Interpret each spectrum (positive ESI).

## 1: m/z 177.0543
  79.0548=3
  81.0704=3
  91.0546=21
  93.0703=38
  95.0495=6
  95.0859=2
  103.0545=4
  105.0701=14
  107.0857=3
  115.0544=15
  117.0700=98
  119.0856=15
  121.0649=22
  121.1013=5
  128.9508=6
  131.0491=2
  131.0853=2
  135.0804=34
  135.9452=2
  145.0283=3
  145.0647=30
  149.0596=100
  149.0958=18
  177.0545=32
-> Composition C10H9O3+; not identified further. Observed at 3.2 min.
Annotated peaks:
- 91.0546: C7H7+
- 93.0703: C7H9+
- 95.0495: C6H7O+
- 105.0701: C8H9+
- 115.0544: C9H7+
- 121.0649: C8H9O+
- 149.0596: C9H9O2+
- 177.0545: C10H9O3+ (precursor)

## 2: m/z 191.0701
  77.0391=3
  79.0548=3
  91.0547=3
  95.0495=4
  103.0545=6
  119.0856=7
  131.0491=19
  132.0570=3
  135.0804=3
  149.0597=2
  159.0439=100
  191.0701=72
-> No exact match. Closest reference: Sinapyl alcohol, COc1cc(C=CCO)cc(OC)c1O ([M+H-H2O]+ 193.0859), shifted by -2.0157 (-H2). 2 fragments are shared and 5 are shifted. That gives C11H11O3+. The formula is firmer than the structure. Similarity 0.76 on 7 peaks. Observed at 3.1 min.
Annotated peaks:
- 77.0391: C6H5+
- 79.0548: C6H7+
- 91.0547: C7H7+
- 95.0495: C6H7O+
- 103.0545: C8H7+
- 119.0856: C9H11+
- 131.0491: C9H7O+
- 135.0804: C9H11O+
- 149.0597: C9H9O2+
- 159.0439: C10H7O2+
- 191.0701: C11H11O3+ (precursor)

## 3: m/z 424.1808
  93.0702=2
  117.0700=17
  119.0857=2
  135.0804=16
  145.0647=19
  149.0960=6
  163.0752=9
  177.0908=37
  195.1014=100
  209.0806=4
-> Tentative composition C17H30NO11+. Observed at 3.1 min.
Annotated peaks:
- 117.0700: C9H9+
- 135.0804: C9H11O+
- 145.0647: C10H9O+
- 149.0960: C10H13O+
- 163.0752: C10H11O2+
- 177.0908: C11H13O2+
- 195.1014: C11H15O3+
- 209.0806: C11H13O4+

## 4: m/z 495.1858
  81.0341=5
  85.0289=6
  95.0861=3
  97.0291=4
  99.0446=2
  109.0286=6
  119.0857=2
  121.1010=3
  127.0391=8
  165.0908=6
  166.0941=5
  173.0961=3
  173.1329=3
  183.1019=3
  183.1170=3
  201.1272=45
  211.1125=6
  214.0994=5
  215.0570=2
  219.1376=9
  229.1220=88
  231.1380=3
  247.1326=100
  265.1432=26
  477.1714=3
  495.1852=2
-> Formula only (level 4): C24H30O11, [M+H]+. Observed at 3.2 min.
Annotated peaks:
- 81.0341: C5H5O+
- 85.0289: C4H5O2+
- 97.0291: C5H5O2+
- 109.0286: C6H5O2+
- 127.0391: C6H7O3+
- 165.0908: C10H13O2+
- 201.1272: C14H17O+
- 211.1125: C15H15O+
- 219.1376: C14H19O2+
- 229.1220: C15H17O2+
- 247.1326: C15H19O3+
- 265.1432: C15H21O4+
- 495.1852: C24H31O11+ (precursor)

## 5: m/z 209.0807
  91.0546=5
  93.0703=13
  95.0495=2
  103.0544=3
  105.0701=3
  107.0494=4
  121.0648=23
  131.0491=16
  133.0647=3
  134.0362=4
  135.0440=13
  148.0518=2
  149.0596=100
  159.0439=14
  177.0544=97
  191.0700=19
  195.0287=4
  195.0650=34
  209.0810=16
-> Composition C11H13O4+; not identified further. Observed at 3.0 min.
Annotated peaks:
- 91.0546: C7H7+
- 93.0703: C7H9+
- 107.0494: C7H7O+
- 121.0648: C8H9O+
- 131.0491: C9H7O+
- 135.0440: C8H7O2+
- 149.0596: C9H9O2+
- 159.0439: C10H7O2+
- 177.0544: C10H9O3+
- 191.0700: C11H11O3+
- 195.0650: C10H11O4+
- 209.0810: C11H13O4+ (precursor)

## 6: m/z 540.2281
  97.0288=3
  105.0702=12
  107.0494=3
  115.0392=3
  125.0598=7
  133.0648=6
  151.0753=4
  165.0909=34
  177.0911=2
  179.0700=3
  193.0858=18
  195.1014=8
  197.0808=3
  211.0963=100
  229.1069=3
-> C22H38NO14+; most likely C22H34O14 as [M+NH4]+. No structure assigned. Observed at 3.2 min.
Annotated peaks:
- 105.0702: C8H9+
- 125.0598: C7H9O2+
- 133.0648: C9H9O+
- 165.0909: C10H13O2+
- 193.0858: C11H13O3+
- 195.1014: C11H15O3+
- 211.0963: C11H15O4+

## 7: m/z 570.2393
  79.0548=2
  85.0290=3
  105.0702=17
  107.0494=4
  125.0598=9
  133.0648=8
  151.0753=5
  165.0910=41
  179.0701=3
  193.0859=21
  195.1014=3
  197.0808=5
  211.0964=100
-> C23H40NO15+; most likely C23H36O15 as [M+NH4]+. No structure assigned. Observed at 3.2 min.
Annotated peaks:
- 105.0702: C8H9+
- 125.0598: C7H9O2+
- 133.0648: C9H9O+
- 151.0753: C9H11O2+
- 165.0910: C10H13O2+
- 193.0859: C11H13O3+
- 197.0808: C10H13O4+
- 211.0964: C11H15O4+

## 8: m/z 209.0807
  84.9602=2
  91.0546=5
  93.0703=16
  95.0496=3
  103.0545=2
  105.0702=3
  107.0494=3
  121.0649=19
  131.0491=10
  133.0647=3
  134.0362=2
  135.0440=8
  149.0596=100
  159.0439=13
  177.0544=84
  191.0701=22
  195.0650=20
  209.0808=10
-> Composition C11H13O4+; not identified further. Observed at 3.1 min.
Annotated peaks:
- 91.0546: C7H7+
- 93.0703: C7H9+
- 121.0649: C8H9O+
- 131.0491: C9H7O+
- 135.0440: C8H7O2+
- 149.0596: C9H9O2+
- 159.0439: C10H7O2+
- 177.0544: C10H9O3+
- 191.0701: C11H11O3+
- 195.0650: C10H11O4+
- 209.0808: C11H13O4+ (precursor)

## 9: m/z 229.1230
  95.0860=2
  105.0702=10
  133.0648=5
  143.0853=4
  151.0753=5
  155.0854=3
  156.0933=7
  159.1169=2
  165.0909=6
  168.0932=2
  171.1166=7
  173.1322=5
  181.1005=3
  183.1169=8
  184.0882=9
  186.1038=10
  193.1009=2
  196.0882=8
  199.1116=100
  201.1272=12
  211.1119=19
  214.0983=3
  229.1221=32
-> Composition C15H17O2+; not identified further. Observed at 3.1 min.
Annotated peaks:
- 105.0702: C8H9+
- 133.0648: C9H9O+
- 151.0753: C9H11O2+
- 165.0909: C10H13O2+
- 171.1166: C13H15+
- 173.1322: C13H17+
- 183.1169: C14H15+
- 186.1038: C13H14O+•
- 199.1116: C14H15O+
- 201.1272: C14H17O+
- 211.1119: C15H15O+
- 229.1221: C15H17O2+ (precursor)

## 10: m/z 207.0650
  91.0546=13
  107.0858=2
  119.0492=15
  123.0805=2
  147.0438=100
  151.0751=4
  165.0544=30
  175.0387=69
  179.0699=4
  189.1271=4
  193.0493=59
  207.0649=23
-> Composition C11H11O4+; not identified further. Observed at 3.2 min.
Annotated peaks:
- 91.0546: C7H7+
- 119.0492: C8H7O+
- 147.0438: C9H7O2+
- 165.0544: C9H9O3+
- 175.0387: C10H7O3+
- 193.0493: C10H9O4+
- 207.0649: C11H11O4+ (precursor)

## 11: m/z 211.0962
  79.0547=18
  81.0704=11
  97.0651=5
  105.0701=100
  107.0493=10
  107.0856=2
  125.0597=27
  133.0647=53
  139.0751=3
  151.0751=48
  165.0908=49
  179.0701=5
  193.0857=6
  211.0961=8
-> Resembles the [M+H]+ spectrum of 1-acetyl-2,4-dimethoxybenzene (COc1ccc(C(C)=O)c(OC)c1, m/z 181.0859); the precursor differs by +CH2O. (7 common, 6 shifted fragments) Formula C11H14O4, [M+H]+. The link is tentative. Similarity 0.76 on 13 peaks. Possibly an in-source product of scan 6. Observed at 3.2 min.
Annotated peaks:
- 79.0547: C6H7+
- 105.0701: C8H9+
- 107.0493: C7H7O+
- 107.0856: C8H11+
- 125.0597: C7H9O2+
- 133.0647: C9H9O+
- 139.0751: C8H11O2+
- 151.0751: C9H11O2+
- 165.0908: C10H13O2+
- 193.0857: C11H13O3+
- 211.0961: C11H15O4+ (precursor)

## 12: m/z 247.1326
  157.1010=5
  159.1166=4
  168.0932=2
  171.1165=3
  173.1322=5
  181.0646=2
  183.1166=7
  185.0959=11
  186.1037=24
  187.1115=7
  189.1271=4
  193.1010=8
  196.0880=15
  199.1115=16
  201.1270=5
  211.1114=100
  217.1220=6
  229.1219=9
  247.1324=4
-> Composition C15H19O3+; not identified further. Observed at 3.1 min.
Annotated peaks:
- 157.1010: C12H13+
- 173.1322: C13H17+
- 183.1166: C14H15+
- 185.0959: C13H13O+
- 186.1037: C13H14O+•
- 187.1115: C13H15O+
- 189.1271: C13H17O+
- 193.1010: C15H13+
- 196.0880: C14H12O+•
- 199.1115: C14H15O+
- 201.1270: C14H17O+
- 211.1114: C15H15O+
- 217.1220: C14H17O2+
- 229.1219: C15H17O2+
- 247.1324: C15H19O3+ (precursor)

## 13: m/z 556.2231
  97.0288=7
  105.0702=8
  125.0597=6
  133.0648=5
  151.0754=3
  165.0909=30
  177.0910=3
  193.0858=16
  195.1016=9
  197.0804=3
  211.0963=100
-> Tentative composition C22H38NO15+. This ion alone may not settle the call. Observed at 3.2 min.
Annotated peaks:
- 97.0288: C5H5O2+
- 105.0702: C8H9+
- 125.0597: C7H9O2+
- 133.0648: C9H9O+
- 165.0909: C10H13O2+
- 193.0858: C11H13O3+
- 195.1016: C11H15O3+
- 211.0963: C11H15O4+

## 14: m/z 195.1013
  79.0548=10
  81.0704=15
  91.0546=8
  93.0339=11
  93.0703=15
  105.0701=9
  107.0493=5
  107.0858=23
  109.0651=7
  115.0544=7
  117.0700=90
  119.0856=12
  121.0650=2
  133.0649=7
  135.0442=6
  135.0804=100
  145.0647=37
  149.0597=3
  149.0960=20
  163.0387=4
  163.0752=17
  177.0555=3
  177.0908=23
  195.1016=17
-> Composition C11H15O3+; not identified further. Observed at 3.1 min.
Annotated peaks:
- 79.0548: C6H7+
- 81.0704: C6H9+
- 91.0546: C7H7+
- 93.0339: C6H5O+
- 93.0703: C7H9+
- 105.0701: C8H9+
- 107.0493: C7H7O+
- 107.0858: C8H11+
- 109.0651: C7H9O+
- 115.0544: C9H7+
- 117.0700: C9H9+
- 119.0856: C9H11+
- 133.0649: C9H9O+
- 135.0442: C8H7O2+
- 135.0804: C9H11O+
- 145.0647: C10H9O+
- 149.0960: C10H13O+
- 163.0752: C10H11O2+
- 177.0908: C11H13O2+
- 195.1016: C11H15O3+ (precursor)

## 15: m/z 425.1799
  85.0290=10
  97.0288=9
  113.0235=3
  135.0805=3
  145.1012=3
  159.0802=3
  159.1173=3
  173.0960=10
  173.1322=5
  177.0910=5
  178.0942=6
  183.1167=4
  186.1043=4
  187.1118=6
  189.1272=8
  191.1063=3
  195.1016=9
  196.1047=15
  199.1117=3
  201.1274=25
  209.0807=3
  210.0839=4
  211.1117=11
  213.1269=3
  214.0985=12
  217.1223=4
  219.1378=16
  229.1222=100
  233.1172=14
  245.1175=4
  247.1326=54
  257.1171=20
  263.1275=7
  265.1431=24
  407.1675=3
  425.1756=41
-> C21H29O9+; most likely C21H28O9 as [M+H]+. No structure assigned. Observed at 3.1 min.
Annotated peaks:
- 85.0290: C4H5O2+
- 97.0288: C5H5O2+
- 173.0960: C12H13O+
- 173.1322: C13H17+
- 177.0910: C11H13O2+
- 187.1118: C13H15O+
- 189.1272: C13H17O+
- 195.1016: C11H15O3+
- 201.1274: C14H17O+
- 211.1117: C15H15O+
- 214.0985: C14H14O2+•
- 219.1378: C14H19O2+
- 229.1222: C15H17O2+
- 233.1172: C14H17O3+
- 245.1175: C15H17O3+
- 247.1326: C15H19O3+
- 257.1171: C16H17O3+
- 263.1275: C15H19O4+
- 265.1431: C15H21O4+

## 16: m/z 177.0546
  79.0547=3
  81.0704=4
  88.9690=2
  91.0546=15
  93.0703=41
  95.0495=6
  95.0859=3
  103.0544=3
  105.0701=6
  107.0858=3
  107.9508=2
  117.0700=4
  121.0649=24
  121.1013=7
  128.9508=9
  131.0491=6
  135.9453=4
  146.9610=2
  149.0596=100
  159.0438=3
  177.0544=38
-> Composition C10H9O3+; not identified further. Likely class: Benzofurans. Observed at 3.0 min.
Annotated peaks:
- 91.0546: C7H7+
- 93.0703: C7H9+
- 95.0495: C6H7O+
- 105.0701: C8H9+
- 121.0649: C8H9O+
- 131.0491: C9H7O+
- 149.0596: C9H9O2+
- 177.0544: C10H9O3+ (precursor)

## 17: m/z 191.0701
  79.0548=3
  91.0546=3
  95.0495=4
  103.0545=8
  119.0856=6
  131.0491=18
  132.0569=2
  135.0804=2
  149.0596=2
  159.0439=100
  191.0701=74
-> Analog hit: Sinapyl alcohol | COc1cc(C=CCO)cc(OC)c1O | [M+H-H2O]+ | delta -2.0157 | -H2. 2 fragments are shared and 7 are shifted. That gives C11H11O3+. The scaffold is a hypothesis. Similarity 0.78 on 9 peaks. Observed at 3.1 min.
Annotated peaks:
- 79.0548: C6H7+
- 91.0546: C7H7+
- 95.0495: C6H7O+
- 103.0545: C8H7+
- 119.0856: C9H11+
- 131.0491: C9H7O+
- 135.0804: C9H11O+
- 149.0596: C9H9O2+
- 159.0439: C10H7O2+
- 191.0701: C11H11O3+ (precursor)

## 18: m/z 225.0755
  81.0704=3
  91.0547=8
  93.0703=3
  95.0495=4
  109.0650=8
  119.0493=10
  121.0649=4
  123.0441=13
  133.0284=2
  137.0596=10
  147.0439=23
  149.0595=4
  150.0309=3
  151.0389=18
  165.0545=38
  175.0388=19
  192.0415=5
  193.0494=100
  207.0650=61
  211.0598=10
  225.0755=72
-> C11H13O5+; most likely C11H12O5 as [M+H]+. No structure assigned. Observed at 3.0 min.
Annotated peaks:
- 91.0547: C7H7+
- 95.0495: C6H7O+
- 109.0650: C7H9O+
- 119.0493: C8H7O+
- 123.0441: C7H7O2+
- 137.0596: C8H9O2+
- 147.0439: C9H7O2+
- 151.0389: C8H7O3+
- 165.0545: C9H9O3+
- 175.0388: C10H7O3+
- 193.0494: C10H9O4+
- 207.0650: C11H11O4+
- 211.0598: C10H11O5+
- 225.0755: C11H13O5+ (precursor)
Candidates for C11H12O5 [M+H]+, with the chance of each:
- COC1OC(=O)c2c(O)c(C)c(O)c(C)c21 (in silico) 7%
- COC(=O)C1=COC2OCC34OC3CC1C24 6%
- COC(=O)c1c(C)cc(=O)c(O)c(O)c1C 4%
- something else 83%

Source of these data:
Species: Stachytarpheta cayennensis
Instrument: Q Exactive
Preparation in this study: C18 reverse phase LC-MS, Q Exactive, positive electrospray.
Extract: methanol-water (4:1)
Latitude and longitude as deposited: 21.62 N, 158.02 W
Method: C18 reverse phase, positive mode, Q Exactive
Material: plant
Data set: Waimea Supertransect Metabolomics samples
